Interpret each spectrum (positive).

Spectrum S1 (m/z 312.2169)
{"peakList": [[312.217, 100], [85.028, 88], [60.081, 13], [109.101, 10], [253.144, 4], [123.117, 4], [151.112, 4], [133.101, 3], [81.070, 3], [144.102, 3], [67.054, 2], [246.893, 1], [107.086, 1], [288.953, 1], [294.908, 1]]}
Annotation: Fragments are those of a acylcarnitine. Mass fits CAR 10:2, C17H29NO4, as [M+H]+.
Peak formulas, by exact mass: 60.081 C3H10N+; 85.028 C4H5O2+; 109.101 C8H13+; 123.117 C9H15+; 151.112 C10H15O+; 253.144 C14H21O4+ (C3H9N lost); 312.217 C17H30NO4+ (precursor)

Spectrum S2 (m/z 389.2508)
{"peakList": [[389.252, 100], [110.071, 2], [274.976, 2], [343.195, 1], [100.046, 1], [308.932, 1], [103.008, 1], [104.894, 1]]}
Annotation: Not annotated.

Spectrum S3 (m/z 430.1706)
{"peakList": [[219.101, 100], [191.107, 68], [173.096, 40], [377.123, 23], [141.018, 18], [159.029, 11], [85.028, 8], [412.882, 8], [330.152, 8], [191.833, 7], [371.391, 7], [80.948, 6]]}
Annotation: Likely formula C19H24O10 ([M+NH4]+, ion C19H28NO10+).
Chance of each structure for C19H24O10 [M+NH4]+: CC(Cc1ccc(C(C)C(=O)OC2OC(C(=O)O)C(O)C(O)C2O)cc1)C(=O)O, p=0.14; CC(Cc1ccc(C(C)C(=O)O)cc1)C(=O)OC1OC(C(=O)O)C(O)C(O)C1O (in silico), p=0.04; something else, p=0.82
Peak formulas, by exact mass: 85.028 C4H5O2+; 141.018 C6H5O4+; 159.029 C6H7O5+; 173.096 C12H13O+; 191.107 C12H15O2+; 219.101 C13H15O3+; 377.123 C19H21O8+ (2 H2O + NH3 lost)

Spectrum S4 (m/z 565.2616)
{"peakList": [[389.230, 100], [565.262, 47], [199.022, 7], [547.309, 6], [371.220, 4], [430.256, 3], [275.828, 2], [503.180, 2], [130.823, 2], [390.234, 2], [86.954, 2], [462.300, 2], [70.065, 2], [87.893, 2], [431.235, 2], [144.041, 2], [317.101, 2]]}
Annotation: Likely formula C27H42O11 ([M+Na]+, ion C27H42NaO11+). Class: Steroids and steroid derivatives.
Chance of each structure for C27H42O11 [M+Na]+: Cortolone-3-glucuronide, CC12CC(OC3OC(C(=O)O)C(O)C(O)C3O)CCC1CCC1C2C(=O)CC2(C)C1CCC2(O)C(O)CO, p=0.21; CC12CCC(O)CC1CCC1C2C(O)CC2(C)C1CCC2(O)C(=O)COC1OC(C(=O)O)C(O)C(O)C1O, p=0.11; CC12CCC(OC3OC(C(=O)O)C(O)C(O)C3O)CC1CCC1C2C(O)CC2(C)C1CCC2(O)C(=O)CO, p=0.08; CC12CC(=O)C(OC3OC(C(=O)O)C(O)C(O)C3O)CC1CCC1C2C(O)CC2(C)C1CCC2(O)CCO, p=0.05; something else, p=0.55
Peak formulas, by exact mass: 199.022 C6H8NaO6+; 389.230 C21H34NaO5+; 565.262 C27H42NaO11+ (precursor)

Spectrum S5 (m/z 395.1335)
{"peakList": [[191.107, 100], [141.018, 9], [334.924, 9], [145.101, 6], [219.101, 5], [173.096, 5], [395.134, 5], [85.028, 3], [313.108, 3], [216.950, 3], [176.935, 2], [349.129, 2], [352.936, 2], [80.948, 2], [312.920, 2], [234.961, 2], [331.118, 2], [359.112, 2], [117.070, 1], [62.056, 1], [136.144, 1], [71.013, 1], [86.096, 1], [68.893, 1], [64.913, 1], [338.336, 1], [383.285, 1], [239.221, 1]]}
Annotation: The ion is C19H23O9+.
Chance of each structure for C19H24O10 [M+H-H2O]+: CC(Cc1ccc(C(C)C(=O)OC2OC(C(=O)O)C(O)C(O)C2O)cc1)C(=O)O, p=0.30; something else, p=0.70
Peak formulas, by exact mass: 141.018 C6H5O4+; 145.101 C11H13+; 173.096 C12H13O+; 191.107 C12H15O2+; 219.101 C13H15O3+; 395.134 C19H23O9+ (precursor)

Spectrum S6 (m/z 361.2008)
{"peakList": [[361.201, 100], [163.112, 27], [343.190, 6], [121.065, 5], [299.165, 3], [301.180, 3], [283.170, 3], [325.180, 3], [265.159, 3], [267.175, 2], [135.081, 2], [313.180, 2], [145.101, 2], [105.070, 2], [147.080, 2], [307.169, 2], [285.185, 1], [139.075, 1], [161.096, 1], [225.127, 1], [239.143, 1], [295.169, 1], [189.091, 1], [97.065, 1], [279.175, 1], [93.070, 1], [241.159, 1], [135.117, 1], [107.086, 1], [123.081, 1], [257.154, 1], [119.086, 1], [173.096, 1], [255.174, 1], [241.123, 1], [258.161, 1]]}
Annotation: Neutral formula C21H28O5 ([M+H]+); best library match Cortisone, SMILES CC12CCC(=O)C=C1CCC1C2C(=O)CC2(C)C1CCC2(O)C(=O)CO.
Peak formulas, by exact mass: 93.070 C7H9+; 97.065 C6H9O+; 105.070 C8H9+; 107.086 C8H11+; 119.086 C9H11+; 121.065 C8H9O+; 123.081 C8H11O+; 135.081 C9H11O+; 135.117 C10H15+; 139.075 C8H11O2+; 145.101 C11H13+; 147.080 C10H11O+; 161.096 C11H13O+; 163.112 C11H15O+; 173.096 C12H13O+; 189.091 C12H13O2+; 225.127 C16H17O+; 239.143 C17H19O+; 241.123 C16H17O2+; 241.159 C17H21O+; 255.174 C18H23O+; 257.154 C17H21O2+; 265.159 C19H21O+ (C2H8O4 lost); 267.175 C19H23O+ (C2H6O4 lost); 279.175 C20H23O+ (CH6O4 lost); 283.170 C19H23O2+ (C2H6O3 lost); 285.185 C19H25O2+ (C2H4O3 lost); 295.169 C20H23O2+ (CH6O3 lost); 299.165 C19H23O3+ (C2H6O2 lost); 301.180 C19H25O3+ from *C1(O)CCC2C3CCC4=CC(=O)CCC4(C)C3C(=O)CC21C; 307.169 C21H23O2+ (3 H2O lost); 313.180 C20H25O3+ (CH4O2 lost); 325.180 C21H25O3+ (2 H2O lost); 343.190 C21H27O4+ (H2O lost); 361.201 C21H29O5+ (precursor)

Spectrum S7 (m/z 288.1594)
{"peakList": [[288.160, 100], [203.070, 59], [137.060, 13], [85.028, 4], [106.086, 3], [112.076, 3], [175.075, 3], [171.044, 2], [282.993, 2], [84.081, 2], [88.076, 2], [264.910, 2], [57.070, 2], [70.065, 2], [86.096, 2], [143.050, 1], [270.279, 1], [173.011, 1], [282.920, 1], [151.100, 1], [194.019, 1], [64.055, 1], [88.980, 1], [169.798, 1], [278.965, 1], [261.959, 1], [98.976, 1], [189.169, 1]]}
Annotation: The ion is C17H22NO3+.
Peak formulas, by exact mass: 85.028 C4H5O2+; 106.086 C4H12NO2+; 112.076 C6H10NO+; 137.060 C8H9O2+; 175.075 C11H11O2+; 203.070 C12H11O3+ (C5H11N lost); 288.160 C17H22NO3+ (precursor)

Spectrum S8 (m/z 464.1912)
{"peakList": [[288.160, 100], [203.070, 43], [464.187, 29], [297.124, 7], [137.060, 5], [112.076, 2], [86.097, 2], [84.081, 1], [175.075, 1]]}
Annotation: Likely formula C23H29NO9 ([M+H]+, ion C23H30NO9+). Class: Organooxygen compounds.
Chance of each structure for C23H29NO9 [M+H]+: COc1cc(C=CC=CC(=O)N2CCCCC2)ccc1OC1OC(C(=O)O)C(O)C(O)C1O (in silico), p=0.21; COc1ccc(C=CC=CC(=O)N2CCCCC2)cc1OC1OC(C(=O)O)C(O)C(O)C1O (in silico), p=0.03; something else, p=0.76
Peak formulas, by exact mass: 137.060 C8H9O2+; 203.070 C12H11O3+; 288.160 C17H22NO3+; 464.187 C23H30NO9+ (precursor)

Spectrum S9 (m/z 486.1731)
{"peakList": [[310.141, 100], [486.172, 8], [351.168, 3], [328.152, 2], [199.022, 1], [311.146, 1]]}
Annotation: Likely formula C23H29NO9 ([M+Na]+, ion C23H29NNaO9+). This ion alone may not settle the call.
Peak formulas, by exact mass: 310.141 C17H21NNaO3+; 486.172 C23H29NNaO9+ (precursor)

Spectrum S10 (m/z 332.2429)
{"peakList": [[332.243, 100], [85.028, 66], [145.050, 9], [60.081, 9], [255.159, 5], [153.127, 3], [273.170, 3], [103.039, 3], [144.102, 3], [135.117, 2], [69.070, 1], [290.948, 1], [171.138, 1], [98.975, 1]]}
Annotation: Level 3: CAR 10:0;O | C17H33NO5 | [M+H]+. Only the carbons, unsaturation and extra oxygens of the chain are known.
Peak formulas, by exact mass: 60.081 C3H10N+; 85.028 C4H5O2+; 103.039 C4H7O3+; 144.102 C7H14NO2+; 145.050 C6H9O4+; 153.127 C10H17O+; 255.159 C14H23O4+ (C3H11NO lost); 273.170 C14H25O5+ (C3H9N lost); 332.243 C17H34NO5+ (precursor)

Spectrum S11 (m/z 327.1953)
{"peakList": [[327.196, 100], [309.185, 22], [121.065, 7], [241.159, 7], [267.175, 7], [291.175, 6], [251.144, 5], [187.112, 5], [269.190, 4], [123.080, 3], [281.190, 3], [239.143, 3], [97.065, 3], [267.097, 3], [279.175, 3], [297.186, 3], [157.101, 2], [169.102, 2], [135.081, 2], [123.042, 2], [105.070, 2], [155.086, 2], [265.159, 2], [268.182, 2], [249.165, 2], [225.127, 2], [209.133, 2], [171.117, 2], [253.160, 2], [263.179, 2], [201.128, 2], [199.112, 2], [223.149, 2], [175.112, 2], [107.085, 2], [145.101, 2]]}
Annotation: The ion is C21H27O3+.
Peak formulas, by exact mass: 97.065 C6H9O+; 105.070 C8H9+; 107.085 C8H11+; 121.065 C8H9O+; 123.080 C8H11O+; 135.081 C9H11O+; 145.101 C11H13+; 155.086 C12H11+; 157.101 C12H13+; 169.102 C13H13+; 171.117 C13H15+; 175.112 C12H15O+; 187.112 C13H15O+; 199.112 C14H15O+; 201.128 C14H17O+; 209.133 C16H17+; 223.149 C17H19+; 225.127 C16H17O+; 239.143 C17H19O+ (C4H8O2 lost); 241.159 C17H21O+ (C4H6O2 lost); 249.165 C19H21+ (C2H6O3 lost); 251.144 C18H19O+ (C3H8O2 lost); 253.160 C18H21O+ (C3H6O2 lost); 263.179 C20H23+ (CH2O2 + H2O lost); 265.159 C19H21O+ (C2H6O2 lost); 267.175 C19H23O+ (C2H4O2 lost); 268.182 C19H24O+•; 269.190 C19H25O+ (C2H2O2 lost); 279.175 C20H23O+ (CH4O2 lost); 281.190 C20H25O+ (CH2O2 lost); 291.175 C21H23O+ (2 H2O lost); 309.185 C21H25O2+ (H2O lost); 327.196 C21H27O3+ (precursor)

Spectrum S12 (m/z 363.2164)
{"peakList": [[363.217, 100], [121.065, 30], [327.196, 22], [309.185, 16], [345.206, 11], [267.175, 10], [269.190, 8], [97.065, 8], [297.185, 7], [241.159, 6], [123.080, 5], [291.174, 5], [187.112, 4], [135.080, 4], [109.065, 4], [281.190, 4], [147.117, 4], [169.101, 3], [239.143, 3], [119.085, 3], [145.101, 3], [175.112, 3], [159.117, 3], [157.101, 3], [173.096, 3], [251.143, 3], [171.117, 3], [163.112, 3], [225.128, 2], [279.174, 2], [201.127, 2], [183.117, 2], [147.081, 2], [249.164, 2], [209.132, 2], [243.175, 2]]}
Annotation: [M+H]+, C21H30O5, CC12CCC(=O)C=C1CCC1C2C(O)CC2(C)C1CCC2(O)C(=O)CO, Hydrocortisone [level 2].
Peak formulas, by exact mass: 97.065 C6H9O+; 109.065 C7H9O+; 119.085 C9H11+; 121.065 C8H9O+; 123.080 C8H11O+; 135.080 C9H11O+; 145.101 C11H13+; 147.081 C10H11O+; 147.117 C11H15+; 157.101 C12H13+; 159.117 C12H15+; 163.112 C11H15O+; 169.101 C13H13+; 171.117 C13H15+; 173.096 C12H13O+; 175.112 C12H15O+; 183.117 C14H15+; 187.112 C13H15O+; 201.127 C14H17O+; 241.159 C17H21O+; 243.175 C17H23O+; 249.164 C19H21+; 251.143 C18H19O+; 267.175 C19H23O+ (C2H8O4 lost); 269.190 C19H25O+ (C2H6O4 lost); 279.174 C20H23O+ (CH8O4 lost); 281.190 C20H25O+ (CH6O4 lost); 291.174 C21H23O+ (H8O4 lost); 297.185 C20H25O2+ (CH6O3 lost); 309.185 C21H25O2+ (3 H2O lost); 327.196 C21H27O3+ (2 H2O lost); 345.206 C21H29O4+ (H2O lost); 363.217 C21H31O5+ (precursor)

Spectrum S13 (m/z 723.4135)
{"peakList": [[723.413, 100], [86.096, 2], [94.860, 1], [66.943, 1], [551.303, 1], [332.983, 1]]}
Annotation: Unknown.

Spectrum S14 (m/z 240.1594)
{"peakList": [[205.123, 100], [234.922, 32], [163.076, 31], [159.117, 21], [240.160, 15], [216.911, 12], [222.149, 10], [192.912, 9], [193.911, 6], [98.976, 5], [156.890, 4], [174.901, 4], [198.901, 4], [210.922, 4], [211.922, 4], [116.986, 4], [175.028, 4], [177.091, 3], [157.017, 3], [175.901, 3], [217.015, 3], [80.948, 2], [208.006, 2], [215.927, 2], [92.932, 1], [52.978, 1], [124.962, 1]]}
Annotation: The ion is C13H22NO3+.
Peak formulas, by exact mass: 159.117 C12H15+ (CH7NO3 lost); 163.076 C10H11O2+ (C3H11NO lost); 205.123 C13H17O2+ (H2O + NH3 lost); 222.149 C13H20NO2+ (H2O lost); 240.160 C13H22NO3+ (precursor)

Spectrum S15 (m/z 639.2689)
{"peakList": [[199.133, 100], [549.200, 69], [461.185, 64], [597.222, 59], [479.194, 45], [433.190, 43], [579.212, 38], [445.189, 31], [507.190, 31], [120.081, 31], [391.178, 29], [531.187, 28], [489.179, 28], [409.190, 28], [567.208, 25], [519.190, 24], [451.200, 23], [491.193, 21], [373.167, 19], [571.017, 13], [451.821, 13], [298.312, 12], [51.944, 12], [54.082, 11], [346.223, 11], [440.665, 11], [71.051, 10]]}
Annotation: Ion C35H38F3N2O6+; neutral C35H37F3N2O6, RDBE 17; structure open.
Peak formulas, by exact mass: 120.081 C8H10N+; 199.133 C11H19O3+; 346.223 C17H32NO6+; 373.167 C24H23NO3+•; 445.189 C28H24F3N2+; 451.200 C27H26F3N2O+; 461.185 C28H24F3N2O+; 479.194 C28H26F3N2O2+; 549.200 C31H28F3N2O4+ (C4H10O2 lost); 579.212 C32H30F3N2O5+ (C3H8O lost); 597.222 C32H32F3N2O6+ (C3H6 lost)

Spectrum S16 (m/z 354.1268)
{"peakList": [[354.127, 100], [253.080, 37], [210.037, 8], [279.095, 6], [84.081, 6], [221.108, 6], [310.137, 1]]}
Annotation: Likely formula C19H19N3O2S ([M+H]+, ion C19H20N3O2S+). Class: Benzothiazepines.
Chance of each structure for C19H19N3O2S [M+H]+: O=C(O)CN1CCN(C2=Nc3ccccc3Sc3ccccc32)CC1 (in silico), p=0.20; something else, p=0.80
Peak formulas, by exact mass: 84.081 C5H10N+; 210.037 C13H8NS+; 221.108 C15H13N2+; 253.080 C15H13N2S+; 279.095 C17H15N2S+ (C2H5NO2 lost); 354.127 C19H20N3O2S+ (precursor)

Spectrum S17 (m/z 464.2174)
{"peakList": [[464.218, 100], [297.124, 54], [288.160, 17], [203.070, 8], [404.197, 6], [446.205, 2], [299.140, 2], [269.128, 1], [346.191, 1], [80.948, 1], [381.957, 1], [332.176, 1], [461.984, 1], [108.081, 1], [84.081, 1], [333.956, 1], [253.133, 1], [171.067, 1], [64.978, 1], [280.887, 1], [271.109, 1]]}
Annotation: Likely formula C26H29N3O5 ([M+H]+, ion C26H30N3O5+). Class: Tetrapyrroles and derivatives.
Peak formulas, by exact mass: 203.070 C12H11O3+; 288.160 C17H22NO3+; 297.124 C17H17N2O3+; 404.197 C24H26N3O3+ (C2H4O2 lost); 464.218 C26H30N3O5+ (precursor)

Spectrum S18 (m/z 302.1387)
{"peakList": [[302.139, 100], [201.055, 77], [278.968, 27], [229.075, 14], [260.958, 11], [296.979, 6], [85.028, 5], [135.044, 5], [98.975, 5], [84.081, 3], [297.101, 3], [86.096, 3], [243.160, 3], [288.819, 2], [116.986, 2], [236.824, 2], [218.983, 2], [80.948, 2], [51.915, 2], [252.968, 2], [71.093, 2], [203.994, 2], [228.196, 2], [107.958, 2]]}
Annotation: The ion is C17H20NO4+.
Peak formulas, by exact mass: 85.028 C4H5O2+; 135.044 C8H7O2+; 201.055 C12H9O3+; 302.139 C17H20NO4+ (precursor)
